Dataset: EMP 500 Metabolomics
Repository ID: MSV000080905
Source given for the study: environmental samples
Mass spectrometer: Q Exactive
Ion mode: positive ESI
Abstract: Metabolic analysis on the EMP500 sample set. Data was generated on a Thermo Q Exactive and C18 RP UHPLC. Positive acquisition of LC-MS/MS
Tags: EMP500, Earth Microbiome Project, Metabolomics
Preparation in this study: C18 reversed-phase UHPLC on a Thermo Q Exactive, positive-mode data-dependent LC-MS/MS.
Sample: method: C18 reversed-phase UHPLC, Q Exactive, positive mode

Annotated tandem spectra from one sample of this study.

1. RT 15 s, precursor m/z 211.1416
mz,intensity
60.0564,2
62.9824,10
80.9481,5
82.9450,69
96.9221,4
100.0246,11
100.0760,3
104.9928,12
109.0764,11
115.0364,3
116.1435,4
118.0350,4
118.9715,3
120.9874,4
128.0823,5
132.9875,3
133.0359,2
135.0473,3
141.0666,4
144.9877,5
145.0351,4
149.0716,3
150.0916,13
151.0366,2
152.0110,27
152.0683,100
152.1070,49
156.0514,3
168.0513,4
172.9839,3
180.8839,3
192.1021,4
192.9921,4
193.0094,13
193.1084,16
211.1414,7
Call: Best structure, with high confidence: Nepsilon,nepsilon,nepsilon-trimethyllysine, C[N+](C)(C)CCCCC(N)C(=O)[O-] (C9H20N2O2, [M+Na]+). Likely class: Carboxylic acids and derivatives. This ion alone may not settle the call. Estimated probability 0.91.
Peaks: 109.0764 = C6H9N2+; 116.1435 = C7H18N+ loss of C2H2NNaO2; 152.0683 = C6H11NNaO2+ loss of C3H9N; 152.1070 = C9H14NO+ loss of H6NNaO; 211.1414 = C9H20N2NaO2+ precursor

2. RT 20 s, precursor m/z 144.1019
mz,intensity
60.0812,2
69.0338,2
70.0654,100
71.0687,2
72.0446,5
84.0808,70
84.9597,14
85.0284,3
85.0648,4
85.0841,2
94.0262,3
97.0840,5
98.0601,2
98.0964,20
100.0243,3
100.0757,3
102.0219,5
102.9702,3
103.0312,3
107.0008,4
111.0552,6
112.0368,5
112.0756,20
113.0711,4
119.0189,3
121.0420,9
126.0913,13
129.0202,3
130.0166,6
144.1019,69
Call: The ion is C7H14NO2+. Estimated probability 1.00.
Peaks: 70.0654 = C4H8N+ loss of C3H6O2; 72.0446 = C3H6NO+ loss of C4H8O; 84.0808 = C5H10N+ loss of C2H4O2; 98.0964 = C6H12N+ loss of CH2O2; 112.0756 = C6H10NO+ loss of CH4O; 126.0913 = C7H12NO+ loss of H2O; 144.1019 = C7H14NO2+ precursor

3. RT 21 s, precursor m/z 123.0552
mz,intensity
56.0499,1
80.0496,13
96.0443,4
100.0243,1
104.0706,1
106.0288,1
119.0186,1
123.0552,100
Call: The ion is C6H7N2O+. Likely class: Pyridines and derivatives. Estimated probability 1.00.
Peaks: 56.0499 = C3H6N+ loss of C3HNO; 80.0496 = C5H6N+ loss of HNCO; 96.0443 = C5H6NO+ loss of HCN; 106.0288 = C6H4NO+ loss of NH3; 123.0552 = C6H7N2O+ precursor

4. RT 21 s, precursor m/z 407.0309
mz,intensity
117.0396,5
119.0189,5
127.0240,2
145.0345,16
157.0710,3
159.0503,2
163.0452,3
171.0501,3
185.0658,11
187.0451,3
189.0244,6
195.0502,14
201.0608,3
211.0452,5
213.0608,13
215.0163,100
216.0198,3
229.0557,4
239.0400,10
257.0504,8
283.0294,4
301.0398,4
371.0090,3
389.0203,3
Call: Formula C18H9F3N2O4S ([M+H]+), rings plus double bonds: 14. No structure assigned.

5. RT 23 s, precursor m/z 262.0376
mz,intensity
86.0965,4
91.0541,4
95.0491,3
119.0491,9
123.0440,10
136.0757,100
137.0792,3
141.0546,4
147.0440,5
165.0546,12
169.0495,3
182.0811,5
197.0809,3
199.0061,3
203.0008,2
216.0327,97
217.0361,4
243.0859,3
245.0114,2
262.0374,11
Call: The ion is C9H12NO6S+. Likely class: Carboxylic acids and derivatives. Estimated probability 1.00.
Peaks: 91.0541 = C7H7+; 119.0491 = C8H7O+; 123.0440 = C7H7O2+; 136.0757 = C8H10NO+; 141.0546 = C7H9O3+; 165.0546 = C9H9O3+ loss of H3NO3S; 182.0811 = C9H12NO3+ loss of SO3; 216.0327 = C8H10NO4S+ loss of CH2O2; 262.0374 = C9H12NO6S+ precursor
